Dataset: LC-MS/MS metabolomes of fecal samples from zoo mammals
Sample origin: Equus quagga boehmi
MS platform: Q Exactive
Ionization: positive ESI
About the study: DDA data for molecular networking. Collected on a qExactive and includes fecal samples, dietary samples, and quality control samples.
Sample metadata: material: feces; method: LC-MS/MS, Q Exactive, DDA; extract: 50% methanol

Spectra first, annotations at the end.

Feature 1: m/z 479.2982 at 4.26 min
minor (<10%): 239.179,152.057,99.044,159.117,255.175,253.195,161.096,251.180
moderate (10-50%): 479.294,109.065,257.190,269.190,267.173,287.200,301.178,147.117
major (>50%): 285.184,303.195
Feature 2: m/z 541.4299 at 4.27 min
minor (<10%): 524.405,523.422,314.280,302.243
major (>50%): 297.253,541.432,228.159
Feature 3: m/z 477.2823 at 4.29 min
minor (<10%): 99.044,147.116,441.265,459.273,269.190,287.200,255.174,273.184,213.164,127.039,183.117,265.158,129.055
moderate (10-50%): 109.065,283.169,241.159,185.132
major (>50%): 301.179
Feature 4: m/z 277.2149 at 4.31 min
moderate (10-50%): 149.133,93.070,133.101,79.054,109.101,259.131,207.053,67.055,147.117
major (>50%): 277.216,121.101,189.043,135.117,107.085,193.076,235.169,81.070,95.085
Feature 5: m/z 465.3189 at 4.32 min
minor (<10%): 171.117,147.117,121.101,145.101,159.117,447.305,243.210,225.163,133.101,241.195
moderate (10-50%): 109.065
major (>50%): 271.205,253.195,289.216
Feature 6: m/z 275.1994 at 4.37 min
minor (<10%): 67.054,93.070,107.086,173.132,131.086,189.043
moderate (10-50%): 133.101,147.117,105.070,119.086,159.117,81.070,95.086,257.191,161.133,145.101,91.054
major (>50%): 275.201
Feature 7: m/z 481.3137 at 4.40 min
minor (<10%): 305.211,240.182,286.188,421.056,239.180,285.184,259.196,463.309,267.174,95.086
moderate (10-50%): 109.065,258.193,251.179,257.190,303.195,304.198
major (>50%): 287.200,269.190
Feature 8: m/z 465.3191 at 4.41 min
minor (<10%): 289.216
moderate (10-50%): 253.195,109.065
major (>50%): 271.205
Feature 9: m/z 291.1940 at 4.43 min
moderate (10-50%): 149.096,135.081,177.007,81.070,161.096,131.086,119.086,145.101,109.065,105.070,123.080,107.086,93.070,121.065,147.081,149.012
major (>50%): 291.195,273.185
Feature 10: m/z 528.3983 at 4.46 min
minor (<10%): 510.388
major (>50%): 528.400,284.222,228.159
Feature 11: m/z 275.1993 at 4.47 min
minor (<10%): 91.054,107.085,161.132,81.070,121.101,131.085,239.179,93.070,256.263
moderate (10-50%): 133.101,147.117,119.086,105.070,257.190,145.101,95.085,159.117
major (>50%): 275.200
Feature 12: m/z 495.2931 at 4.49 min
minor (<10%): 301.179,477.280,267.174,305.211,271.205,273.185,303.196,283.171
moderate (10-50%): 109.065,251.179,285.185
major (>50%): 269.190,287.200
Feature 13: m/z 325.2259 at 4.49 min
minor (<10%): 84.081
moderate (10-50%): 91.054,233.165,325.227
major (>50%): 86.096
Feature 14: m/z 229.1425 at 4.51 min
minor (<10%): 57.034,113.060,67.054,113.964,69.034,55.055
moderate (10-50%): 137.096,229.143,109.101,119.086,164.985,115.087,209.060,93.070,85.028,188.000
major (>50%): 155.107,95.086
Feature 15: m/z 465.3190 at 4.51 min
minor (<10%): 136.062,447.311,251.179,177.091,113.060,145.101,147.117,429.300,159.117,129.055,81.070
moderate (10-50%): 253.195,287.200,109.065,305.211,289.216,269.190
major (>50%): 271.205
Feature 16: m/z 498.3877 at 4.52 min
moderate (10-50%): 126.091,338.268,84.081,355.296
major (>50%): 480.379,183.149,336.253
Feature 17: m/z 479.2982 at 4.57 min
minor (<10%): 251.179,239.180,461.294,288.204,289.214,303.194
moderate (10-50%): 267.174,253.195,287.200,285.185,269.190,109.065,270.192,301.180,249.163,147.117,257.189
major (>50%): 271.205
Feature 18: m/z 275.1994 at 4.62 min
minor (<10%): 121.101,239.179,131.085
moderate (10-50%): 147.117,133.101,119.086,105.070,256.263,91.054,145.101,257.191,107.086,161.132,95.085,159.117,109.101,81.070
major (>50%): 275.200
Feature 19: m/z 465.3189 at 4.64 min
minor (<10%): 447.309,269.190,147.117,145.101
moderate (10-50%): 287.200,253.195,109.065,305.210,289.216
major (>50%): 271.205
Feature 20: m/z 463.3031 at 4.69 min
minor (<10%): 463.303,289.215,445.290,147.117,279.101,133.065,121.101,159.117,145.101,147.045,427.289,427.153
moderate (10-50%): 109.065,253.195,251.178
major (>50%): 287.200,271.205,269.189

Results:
1 (479.2982): Ion formula C27H43O7+; adduct and structure open.
2 (541.4299): C29H57N4O5+; most likely C29H56N4O5 as [M+H]+. No structure assigned. Likely class: Fatty Acyls.
3 (477.2823): Ion formula C27H41O7+; adduct and structure open.
4 (277.2149): Ion formula C18H29O2+; adduct and structure open.
5 (465.3189): Ion formula C27H45O6+; adduct and structure open.
6 (275.1994): Fragment formulas: 147.117 C11H15+, 133.101 C10H13+. Ion formula C18H27O2+; adduct and structure open. Likely class: Fatty Acyls.
7 (481.3137): C27H45O7+; most likely C27H44O7 as [M+H]+. No structure assigned.
8 (465.3191): Ion formula C27H45O6+; adduct and structure open.
9 (291.1940): Assigned ions: 273.185 C18H25O2+, 161.096 C11H13O+, 149.096 C10H13O+, 135.081 C9H11O+, 131.086 C10H11+, 81.070 C6H9+. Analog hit: Walleminone | C=C1CC(O)C(O)C(C)C(=O)CC2C1CC2(C)C | [M+H-H2O]+ | delta +56.0262 | +C3H4O. (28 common, 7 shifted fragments) Ion formula C18H27O3+. The scaffold is a hypothesis.
10 (528.3983): Assigned ions: 284.222 C16H30NO3+, 228.159 C12H22NO3+. C28H54N3O6+; most likely C28H53N3O6 as [M+H]+. No structure assigned.
11 (275.1993): Ion formula C18H27O2+; adduct and structure open. Likely class: Fatty Acyls.
12 (495.2931): Fragments: 287.200 C19H27O2+, 269.190 C19H25O+. Tentative composition C27H43O8+.
13 (325.2259): C21H29N2O, seen as [M]+. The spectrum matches Denatonium, C(C)[N+](CC)(CC(=O)Nc1c(C)cccc1C)Cc1ccccc1 (MSI level 2). Belongs to Organic acids and derivatives > Carboxylic acids and derivatives.
14 (229.1425): Main product ions: 155.107 C9H15O2+, 137.096 C9H13O+, 119.086 C9H11+, 109.101 C8H13+, 95.086 C7H11+, 93.070 C7H9+. C12H21O4+; most likely C12H20O4 as [M+H]+. No structure assigned.
15 (465.3190): Ion formula C27H45O6+; adduct and structure open.
16 (498.3877): Assigned ions: 480.379 C27H50N3O4+, 336.253 C20H34NO3+, 183.149 C10H19N2O+. Tentative composition C27H52N3O5+.
17 (479.2982): C27H43O7+; most likely C27H42O7 as [M+H]+. No structure assigned. Likely class: Steroids and steroid derivatives.
18 (275.1994): Ion formula C18H27O2+; adduct and structure open. Likely class: Fatty Acyls.
19 (465.3189): Ion formula C27H45O6+; adduct and structure open.
20 (463.3031): Ion formula C27H43O6+; adduct and structure open.
